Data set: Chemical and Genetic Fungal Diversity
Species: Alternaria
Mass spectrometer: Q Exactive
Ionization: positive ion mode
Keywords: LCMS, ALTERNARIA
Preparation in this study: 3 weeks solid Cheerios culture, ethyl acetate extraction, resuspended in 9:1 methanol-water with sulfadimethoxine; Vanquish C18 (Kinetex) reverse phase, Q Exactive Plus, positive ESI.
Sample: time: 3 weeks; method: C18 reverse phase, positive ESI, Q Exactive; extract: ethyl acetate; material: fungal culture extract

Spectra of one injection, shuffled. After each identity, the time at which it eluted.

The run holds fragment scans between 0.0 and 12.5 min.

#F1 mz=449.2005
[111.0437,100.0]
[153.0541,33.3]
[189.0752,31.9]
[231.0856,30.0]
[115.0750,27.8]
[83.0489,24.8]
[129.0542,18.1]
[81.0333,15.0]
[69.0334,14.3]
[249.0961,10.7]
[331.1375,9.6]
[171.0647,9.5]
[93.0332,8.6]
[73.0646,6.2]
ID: Likely formula C20H32O11 ([M+H]+, ion C20H33O11+). tR 3.95 min.
Fragment ions: 69.0334 = C4H5O+ | 73.0646 = C4H9O+ | 81.0333 = C5H5O+ | 83.0489 = C5H7O+ | 93.0332 = C6H5O+ | 111.0437 = C6H7O2+ | 115.0750 = C6H11O2+ | 129.0542 = C6H9O3+ | 153.0541 = C8H9O3+ | 171.0647 = C8H11O4+ | 189.0752 = C8H13O5+ | 231.0856 = C10H15O6+ | 249.0961 = C10H17O7+ | 331.1375 = C15H23O8+ loss of C5H10O3

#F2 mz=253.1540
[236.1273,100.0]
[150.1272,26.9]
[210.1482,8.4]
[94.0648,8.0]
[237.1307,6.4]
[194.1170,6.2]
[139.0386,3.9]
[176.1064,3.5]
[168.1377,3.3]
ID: Likely formula C13H20N2O3 ([M+H]+, ion C13H21N2O3+). tR 3.98 min.
Fragment ions: 94.0648 = C6H8N+ loss of C7H13NO3 | 150.1272 = C10H16N+ loss of C3H5NO3 | 194.1170 = C11H16NO2+ loss of C2H5NO | 210.1482 = C12H20NO2+ loss of HNCO | 236.1273 = C13H18NO3+ loss of NH3

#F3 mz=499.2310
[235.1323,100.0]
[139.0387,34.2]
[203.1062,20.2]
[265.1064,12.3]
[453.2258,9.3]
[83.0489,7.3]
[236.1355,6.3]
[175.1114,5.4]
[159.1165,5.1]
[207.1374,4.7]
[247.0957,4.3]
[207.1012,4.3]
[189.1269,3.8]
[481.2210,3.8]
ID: The ion is C28H35O8+. tR 5.70 min.
Fragment ions: 83.0489 = C5H7O+ | 139.0387 = C7H7O3+ | 159.1165 = C12H15+ | 175.1114 = C12H15O+ | 203.1062 = C13H15O2+ | 207.1012 = C12H15O3+ | 207.1374 = C13H19O2+ | 235.1323 = C14H19O3+ | 247.0957 = C14H15O4+ | 265.1064 = C14H17O5+ | 453.2258 = C27H33O6+ loss of CH2O2

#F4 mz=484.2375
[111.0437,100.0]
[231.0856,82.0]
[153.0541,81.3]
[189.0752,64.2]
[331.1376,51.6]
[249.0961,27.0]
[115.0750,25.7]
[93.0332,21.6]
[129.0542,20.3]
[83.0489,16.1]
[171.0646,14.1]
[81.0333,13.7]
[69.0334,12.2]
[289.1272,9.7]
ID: Likely formula C20H34O12 ([M+NH4]+, ion C20H38NO12+). tR 3.92 min.
Fragment ions: 69.0334 = C4H5O+ | 81.0333 = C5H5O+ | 83.0489 = C5H7O+ | 93.0332 = C6H5O+ | 111.0437 = C6H7O2+ | 115.0750 = C6H11O2+ | 129.0542 = C6H9O3+ | 153.0541 = C8H9O3+ | 171.0646 = C8H11O4+ | 189.0752 = C8H13O5+ | 231.0856 = C10H15O6+ | 249.0961 = C10H17O7+ | 289.1272 = C13H21O7+ loss of C7H17NO5

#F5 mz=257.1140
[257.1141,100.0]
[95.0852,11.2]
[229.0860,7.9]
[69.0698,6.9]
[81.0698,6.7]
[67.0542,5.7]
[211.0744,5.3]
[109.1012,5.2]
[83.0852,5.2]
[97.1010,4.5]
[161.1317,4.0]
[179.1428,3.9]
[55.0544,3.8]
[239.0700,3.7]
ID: The ion is C14H18NaO3+. Another ion of the same compound would help confirm this. tR 5.63 min.
Fragment ions: 55.0544 = C4H7+ | 67.0542 = C5H7+ loss of C9H11NaO3 | 69.0698 = C5H9+ loss of C9H9NaO3 | 81.0698 = C6H9+ loss of C8H9NaO3 | 83.0852 = C6H11+ loss of C8H7NaO3 | 95.0852 = C7H11+ loss of C7H7NaO3 | 97.1010 = C7H13+ loss of C7H5NaO3 | 109.1012 = C8H13+ loss of C6H5NaO3 | 161.1317 = C12H17+ loss of C2HNaO3 | 257.1141 = C14H18NaO3+ precursor

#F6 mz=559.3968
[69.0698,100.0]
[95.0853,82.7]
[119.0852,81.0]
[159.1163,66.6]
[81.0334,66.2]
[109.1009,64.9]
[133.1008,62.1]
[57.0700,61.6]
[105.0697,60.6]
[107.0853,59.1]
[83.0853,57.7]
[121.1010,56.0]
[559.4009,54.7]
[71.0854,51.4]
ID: Best ion formula, uncertain: C34H55O6+. tR 5.83 min.
Fragment ions: 57.0700 = C4H9+ | 69.0698 = C5H9+ | 71.0854 = C5H11+ | 81.0334 = C5H5O+ | 83.0853 = C6H11+ | 95.0853 = C7H11+ | 105.0697 = C8H9+ | 107.0853 = C8H11+ | 109.1009 = C8H13+ | 119.0852 = C9H11+ | 121.1010 = C9H13+ | 133.1008 = C10H13+ | 159.1163 = C12H15+ | 559.4009 = C34H55O6+ precursor

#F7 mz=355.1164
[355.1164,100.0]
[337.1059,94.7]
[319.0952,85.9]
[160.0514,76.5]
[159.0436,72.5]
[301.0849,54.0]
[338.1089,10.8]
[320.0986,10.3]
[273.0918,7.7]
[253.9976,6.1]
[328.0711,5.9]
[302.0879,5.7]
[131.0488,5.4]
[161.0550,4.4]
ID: The ion is C20H19O6+. tR 4.01 min.
Fragment ions: 131.0488 = C9H7O+ | 159.0436 = C10H7O2+ loss of C10H12O4 | 160.0514 = C10H8O2+• | 301.0849 = C20H13O3+ loss of 3 H2O | 319.0952 = C20H15O4+ loss of 2 H2O | 337.1059 = C20H17O5+ loss of H2O | 355.1164 = C20H19O6+ precursor

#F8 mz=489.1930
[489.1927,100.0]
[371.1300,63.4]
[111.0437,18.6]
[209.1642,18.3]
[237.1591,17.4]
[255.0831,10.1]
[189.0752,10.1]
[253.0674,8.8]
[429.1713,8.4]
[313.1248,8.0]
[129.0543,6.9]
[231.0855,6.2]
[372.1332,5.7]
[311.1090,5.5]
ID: Likely formula C20H34O12 ([M+Na]+, ion C20H34NaO12+). tR 3.90 min.
Fragment ions: 111.0437 = C6H7O2+ | 129.0543 = C6H9O3+ | 189.0752 = C8H13O5+ | 231.0855 = C10H15O6+ | 253.0674 = C10H14NaO6+ | 255.0831 = C10H16NaO6+ | 311.1090 = C13H20NaO7+ loss of C7H14O5 | 313.1248 = C13H22NaO7+ loss of C7H12O5 | 371.1300 = C15H24NaO9+ loss of C5H10O3 | 429.1713 = C18H30NaO10+ loss of C2H4O2 | 489.1927 = C20H34NaO12+ precursor

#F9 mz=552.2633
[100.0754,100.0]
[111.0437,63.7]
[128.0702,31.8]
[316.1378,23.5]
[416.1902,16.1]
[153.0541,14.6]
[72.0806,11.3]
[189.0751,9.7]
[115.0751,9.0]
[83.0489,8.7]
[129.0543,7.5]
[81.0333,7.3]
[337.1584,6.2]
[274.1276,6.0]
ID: The ion is C24H42NO13+. Class: Carboxylic acids and derivatives. tR 4.07 min.
Fragment ions: 72.0806 = C4H10N+ | 81.0333 = C5H5O+ | 83.0489 = C5H7O+ | 100.0754 = C5H10NO+ | 111.0437 = C6H7O2+ | 115.0751 = C6H11O2+ | 128.0702 = C6H10NO2+ | 129.0543 = C6H9O3+ | 153.0541 = C8H9O3+ | 189.0751 = C8H13O5+ | 274.1276 = C12H20NO6+ | 316.1378 = C14H22NO7+ | 416.1902 = C19H30NO9+ loss of C5H12O4

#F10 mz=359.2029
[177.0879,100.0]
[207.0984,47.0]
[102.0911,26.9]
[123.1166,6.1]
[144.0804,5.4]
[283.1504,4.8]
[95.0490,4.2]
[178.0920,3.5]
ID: Best ion formula, uncertain: C14H27N6O5+. tR 3.87 min.
Fragment ions: 95.0490 = C6H7O+ | 102.0911 = C5H12NO+ | 123.1166 = C9H15+ | 144.0804 = C10H10N+ | 177.0879 = C7H9N6+ loss of C7H18O5 | 283.1504 = C11H19N6O3+ loss of C3H8O2

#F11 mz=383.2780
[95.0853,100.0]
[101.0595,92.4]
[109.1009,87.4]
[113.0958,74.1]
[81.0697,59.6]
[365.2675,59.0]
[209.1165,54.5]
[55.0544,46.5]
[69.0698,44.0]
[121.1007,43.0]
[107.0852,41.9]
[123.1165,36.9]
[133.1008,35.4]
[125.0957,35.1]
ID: The ion is C22H39O5+. tR 5.27 min.
Fragment ions: 55.0544 = C4H7+ | 69.0698 = C5H9+ | 81.0697 = C6H9+ | 95.0853 = C7H11+ | 101.0595 = C5H9O2+ | 107.0852 = C8H11+ | 109.1009 = C8H13+ | 113.0958 = C7H13O+ | 121.1007 = C9H13+ | 123.1165 = C9H15+ | 125.0957 = C8H13O+ | 133.1008 = C10H13+ | 209.1165 = C12H17O3+ loss of C10H22O2 | 365.2675 = C22H37O4+ loss of H2O

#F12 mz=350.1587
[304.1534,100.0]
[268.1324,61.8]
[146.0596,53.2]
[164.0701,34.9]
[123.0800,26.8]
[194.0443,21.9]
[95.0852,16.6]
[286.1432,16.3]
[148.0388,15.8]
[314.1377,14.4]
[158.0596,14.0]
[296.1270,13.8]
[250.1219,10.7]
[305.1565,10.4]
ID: Likely formula C18H23NO6 ([M+H]+, ion C18H24NO6+). tR 4.94 min.
Fragment ions: 95.0852 = C7H11+ | 123.0800 = C8H11O+ | 146.0596 = C9H8NO+ | 148.0388 = C8H6NO2+ | 158.0596 = C10H8NO+ loss of C8H16O5 | 164.0701 = C9H10NO2+ loss of C9H14O4 | 194.0443 = C9H8NO4+ loss of C9H16O2 | 250.1219 = C17H16NO+ loss of CH8O5 | 268.1324 = C17H18NO2+ loss of CH6O4 | 286.1432 = C17H20NO3+ loss of CH2O2 + H2O | 296.1270 = C18H18NO3+ loss of 3 H2O | 304.1534 = C17H22NO4+ loss of CH2O2 | 314.1377 = C18H20NO4+ loss of 2 H2O
